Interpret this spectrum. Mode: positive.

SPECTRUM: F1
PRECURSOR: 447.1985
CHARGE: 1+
57.0703 119 [C4H9+]
85.0649 117 [C5H9O+]
105.0698 687 [C8H9+]
133.0646 772 [C9H9O+]
151.0754 110 [C9H11O2+]
161.0596 999 [C10H9O2+]
179.0698 50 [C10H11O3+]
183.0412 47 [C10H8NaO2+]
263.1160 31
294.0580 31
345.1299 162 [C17H22NaO6+]
395.2173 34
447.1978 386 [C22H32NaO8+ (precursor)]
//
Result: Didrovaltrate, CC(=O)OC1CC2C(COC(=O)CC(C)C)=COC(OC(=O)CC(C)C)C2C12CO2 or a close isomer (C22H32O8, [M+Na]+). Class: Prenol lipids. It comes off at 12.7 min.
Possible structures for C22H32O8 [M+Na]+ (probability): 0.30 Didrovaltrate, CC(=O)OC1CC2C(COC(=O)CC(C)C)=COC(OC(=O)CC(C)C)C2C12CO2; 0.19 5,6-dihydrovaltrate, CC(=O)OCC1=COC(OC(=O)CC(C)C)C2C1CC(OC(=O)CC(C)C)C21CO1; 0.03 CC(=O)OC1CC2C(OCC(=O)CC(C)C)=COC(OC(=O)CC(C)C)C2C12CO2; 0.48 other

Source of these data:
Instrument: Q Exactive
Preparation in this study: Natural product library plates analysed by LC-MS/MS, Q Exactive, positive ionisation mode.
Material: natural product library plate
Method: Q Exactive, positive mode
Dataset: NIH NPAC ACONN Natural Products - Q-Exactive - Positive
Keywords: Natural Products
MassIVE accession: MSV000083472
